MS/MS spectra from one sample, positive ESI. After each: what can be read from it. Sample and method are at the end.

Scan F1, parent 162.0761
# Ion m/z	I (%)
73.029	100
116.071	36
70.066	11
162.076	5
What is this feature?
Ion formula C6H12NO4+; adduct and structure open. Retention time: 765 s.
Assigned peaks: m/z 70.066 C4H8N+ | m/z 73.029 C3H5O2+ | m/z 116.071 C5H10NO2+ | m/z 162.076 C6H12NO4+ (precursor)

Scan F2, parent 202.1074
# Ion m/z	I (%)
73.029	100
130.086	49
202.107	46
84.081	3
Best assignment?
Ion formula C9H16NO4+; adduct and structure open. Likely class: Carboxylic acids and derivatives. Retention time: 765 s.
Assigned peaks: m/z 73.029 C3H5O2+ | m/z 130.086 C6H12NO2+ | m/z 202.107 C9H16NO4+ (precursor)

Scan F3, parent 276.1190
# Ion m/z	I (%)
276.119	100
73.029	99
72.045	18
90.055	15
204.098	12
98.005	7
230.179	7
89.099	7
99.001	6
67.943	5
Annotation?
Ion formula C10H18N3O6+; adduct and structure open. Retention time: 766 s.
Assigned peaks: m/z 72.045 C3H6NO+ | m/z 73.029 C3H5O2+ | m/z 90.055 C3H8NO2+ | m/z 204.098 C7H14N3O4+ | m/z 276.119 C10H18N3O6+ (precursor)

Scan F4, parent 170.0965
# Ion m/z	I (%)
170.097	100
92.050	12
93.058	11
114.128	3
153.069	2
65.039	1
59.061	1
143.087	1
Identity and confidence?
Ion formula C12H12N+; adduct and structure open. Likely class: Benzene and substituted derivatives. Retention time: 769 s.
Assigned peaks: m/z 65.039 C5H5+ | m/z 92.050 C6H6N+ | m/z 93.058 C6H7N+• | m/z 143.087 C11H11+ | m/z 153.069 C12H9+ | m/z 170.097 C12H12N+ (precursor)

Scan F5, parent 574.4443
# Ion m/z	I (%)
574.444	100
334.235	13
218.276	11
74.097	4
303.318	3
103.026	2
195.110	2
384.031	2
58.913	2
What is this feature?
C33H61NNaO5+; most likely C33H61NO5 as [M+Na]+. No structure assigned. Likely class: Carboxylic acids and derivatives. This ion alone may not settle the call. Retention time: 770 s.
Assigned peaks: m/z 74.097 C4H12N+ | m/z 334.235 C18H33NNaO3+ | m/z 574.444 C33H61NNaO5+ (precursor)

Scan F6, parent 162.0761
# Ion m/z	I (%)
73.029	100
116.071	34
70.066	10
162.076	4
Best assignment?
Ion formula C6H12NO4+; adduct and structure open. Retention time: 771 s.
Assigned peaks: m/z 70.066 C4H8N+ | m/z 73.029 C3H5O2+ | m/z 116.071 C5H10NO2+ | m/z 162.076 C6H12NO4+ (precursor)

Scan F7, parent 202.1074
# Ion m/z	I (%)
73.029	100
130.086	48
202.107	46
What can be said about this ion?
Ion formula C9H16NO4+; adduct and structure open. Likely class: Carboxylic acids and derivatives. Retention time: 771 s.
Assigned peaks: m/z 73.029 C3H5O2+ | m/z 130.086 C6H12NO2+ | m/z 202.107 C9H16NO4+ (precursor)

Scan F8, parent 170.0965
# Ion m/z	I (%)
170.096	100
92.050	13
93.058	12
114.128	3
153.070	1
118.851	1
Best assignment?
Ion formula C12H12N+; adduct and structure open. Likely class: Benzene and substituted derivatives. Retention time: 775 s.
Assigned peaks: m/z 92.050 C6H6N+ | m/z 93.058 C6H7N+• | m/z 153.070 C12H9+ | m/z 170.096 C12H12N+ (precursor)

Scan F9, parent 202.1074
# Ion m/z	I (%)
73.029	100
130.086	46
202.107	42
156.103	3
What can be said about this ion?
Ion formula C9H16NO4+; adduct and structure open. Likely class: Carboxylic acids and derivatives. Retention time: 776 s.
Assigned peaks: m/z 73.029 C3H5O2+ | m/z 130.086 C6H12NO2+ | m/z 202.107 C9H16NO4+ (precursor)

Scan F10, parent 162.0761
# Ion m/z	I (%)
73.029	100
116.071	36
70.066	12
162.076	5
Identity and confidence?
Ion formula C6H12NO4+; adduct and structure open. Retention time: 776 s.
Assigned peaks: m/z 70.066 C4H8N+ | m/z 73.029 C3H5O2+ | m/z 116.071 C5H10NO2+ | m/z 162.076 C6H12NO4+ (precursor)

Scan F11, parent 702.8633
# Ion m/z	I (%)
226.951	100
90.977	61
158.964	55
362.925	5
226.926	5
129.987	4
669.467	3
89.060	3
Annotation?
No annotation. Retention time: 777 s.

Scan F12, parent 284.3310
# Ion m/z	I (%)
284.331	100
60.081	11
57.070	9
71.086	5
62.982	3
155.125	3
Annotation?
Ion formula C19H42N+; adduct and structure open. Likely class: Organonitrogen compounds. Retention time: 780 s.
Assigned peaks: m/z 57.070 C4H9+ | m/z 60.081 C3H10N+ | m/z 71.086 C5H11+ | m/z 284.331 C19H42N+ (precursor)

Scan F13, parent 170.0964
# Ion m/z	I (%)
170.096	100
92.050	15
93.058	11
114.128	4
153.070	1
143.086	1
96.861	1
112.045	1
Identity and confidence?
Ion formula C12H12N+; adduct and structure open. Likely class: Benzene and substituted derivatives. Retention time: 781 s.
Assigned peaks: m/z 92.050 C6H6N+ | m/z 93.058 C6H7N+• | m/z 143.086 C11H11+ | m/z 153.070 C12H9+ | m/z 170.096 C12H12N+ (precursor)

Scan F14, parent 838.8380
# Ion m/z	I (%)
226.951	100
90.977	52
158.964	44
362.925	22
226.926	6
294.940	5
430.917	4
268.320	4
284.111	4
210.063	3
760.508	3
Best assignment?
No confident match or formula. Retention time: 781 s.

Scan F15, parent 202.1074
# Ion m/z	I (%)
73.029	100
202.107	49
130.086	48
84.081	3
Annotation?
Ion formula C9H16NO4+; adduct and structure open. Likely class: Carboxylic acids and derivatives. Retention time: 782 s.
Assigned peaks: m/z 73.029 C3H5O2+ | m/z 130.086 C6H12NO2+ | m/z 202.107 C9H16NO4+ (precursor)

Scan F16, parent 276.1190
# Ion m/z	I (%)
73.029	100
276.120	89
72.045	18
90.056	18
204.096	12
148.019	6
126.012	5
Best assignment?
Ion formula C10H18N3O6+; adduct and structure open. Retention time: 785 s.
Assigned peaks: m/z 72.045 C3H6NO+ | m/z 73.029 C3H5O2+ | m/z 90.056 C3H8NO2+ | m/z 276.120 C10H18N3O6+ (precursor)

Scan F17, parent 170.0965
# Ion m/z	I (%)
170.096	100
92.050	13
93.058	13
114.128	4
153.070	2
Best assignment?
Ion formula C12H12N+; adduct and structure open. Likely class: Benzene and substituted derivatives. Retention time: 786 s.
Assigned peaks: m/z 92.050 C6H6N+ | m/z 93.058 C6H7N+• | m/z 153.070 C12H9+ | m/z 170.096 C12H12N+ (precursor)

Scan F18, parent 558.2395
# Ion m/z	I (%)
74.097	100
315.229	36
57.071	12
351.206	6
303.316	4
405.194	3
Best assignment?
Unknown. Retention time: 788 s.

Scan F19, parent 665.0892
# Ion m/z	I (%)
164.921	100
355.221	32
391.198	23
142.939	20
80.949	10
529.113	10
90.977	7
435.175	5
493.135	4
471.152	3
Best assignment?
No annotation. Retention time: 788 s.

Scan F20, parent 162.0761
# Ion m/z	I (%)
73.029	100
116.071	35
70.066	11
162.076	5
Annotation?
Ion formula C6H12NO4+; adduct and structure open. Retention time: 789 s.
Assigned peaks: m/z 70.066 C4H8N+ | m/z 73.029 C3H5O2+ | m/z 116.071 C5H10NO2+ | m/z 162.076 C6H12NO4+ (precursor)

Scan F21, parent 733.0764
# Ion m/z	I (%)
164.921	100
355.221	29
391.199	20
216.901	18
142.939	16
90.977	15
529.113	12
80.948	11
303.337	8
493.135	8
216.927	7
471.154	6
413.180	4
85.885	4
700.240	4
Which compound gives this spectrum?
Unknown. Retention time: 789 s.

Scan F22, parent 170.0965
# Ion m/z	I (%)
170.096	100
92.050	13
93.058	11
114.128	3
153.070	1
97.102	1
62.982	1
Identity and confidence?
Ion formula C12H12N+; adduct and structure open. Likely class: Benzene and substituted derivatives. Retention time: 792 s.
Assigned peaks: m/z 92.050 C6H6N+ | m/z 93.058 C6H7N+• | m/z 153.070 C12H9+ | m/z 170.096 C12H12N+ (precursor)

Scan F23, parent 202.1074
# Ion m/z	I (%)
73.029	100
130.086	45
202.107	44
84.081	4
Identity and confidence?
Ion formula C9H16NO4+; adduct and structure open. Likely class: Carboxylic acids and derivatives. Retention time: 793 s.
Assigned peaks: m/z 73.029 C3H5O2+ | m/z 130.086 C6H12NO2+ | m/z 202.107 C9H16NO4+ (precursor)

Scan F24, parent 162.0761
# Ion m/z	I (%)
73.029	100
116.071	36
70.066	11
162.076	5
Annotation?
Ion formula C6H12NO4+; adduct and structure open. Retention time: 795 s.
Assigned peaks: m/z 70.066 C4H8N+ | m/z 73.029 C3H5O2+ | m/z 116.071 C5H10NO2+ | m/z 162.076 C6H12NO4+ (precursor)

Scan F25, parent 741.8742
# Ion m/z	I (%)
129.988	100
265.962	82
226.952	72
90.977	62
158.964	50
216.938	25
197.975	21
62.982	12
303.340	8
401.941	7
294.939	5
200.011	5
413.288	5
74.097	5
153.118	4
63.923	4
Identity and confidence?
No confident match or formula. Retention time: 796 s.

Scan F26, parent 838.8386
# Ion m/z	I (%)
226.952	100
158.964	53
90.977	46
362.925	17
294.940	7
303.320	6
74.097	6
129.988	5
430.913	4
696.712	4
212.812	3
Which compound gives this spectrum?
Unassigned. Retention time: 796 s.

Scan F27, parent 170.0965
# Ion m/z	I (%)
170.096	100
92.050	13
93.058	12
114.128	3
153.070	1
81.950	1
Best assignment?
Ion formula C12H12N+; adduct and structure open. Likely class: Benzene and substituted derivatives. Retention time: 798 s.
Assigned peaks: m/z 92.050 C6H6N+ | m/z 93.058 C6H7N+• | m/z 153.070 C12H9+ | m/z 170.096 C12H12N+ (precursor)

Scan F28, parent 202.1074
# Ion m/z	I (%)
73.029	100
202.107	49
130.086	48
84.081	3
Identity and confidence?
Ion formula C9H16NO4+; adduct and structure open. Likely class: Carboxylic acids and derivatives. Retention time: 798 s.
Assigned peaks: m/z 73.029 C3H5O2+ | m/z 130.086 C6H12NO2+ | m/z 202.107 C9H16NO4+ (precursor)

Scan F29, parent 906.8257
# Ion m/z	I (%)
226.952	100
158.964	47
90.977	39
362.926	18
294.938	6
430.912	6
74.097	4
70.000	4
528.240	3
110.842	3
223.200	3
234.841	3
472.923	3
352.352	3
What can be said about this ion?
Unassigned. Retention time: 799 s.

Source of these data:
Source given for the study: environmental samples
MS platform: Q Exactive HF
Preparation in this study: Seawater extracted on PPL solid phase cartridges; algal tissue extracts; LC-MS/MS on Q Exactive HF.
Material: seawater dissolved organic matter
Water position: Mid_water
Extract: PPL solid phase extraction
Setting: kelp forest site 2
Project: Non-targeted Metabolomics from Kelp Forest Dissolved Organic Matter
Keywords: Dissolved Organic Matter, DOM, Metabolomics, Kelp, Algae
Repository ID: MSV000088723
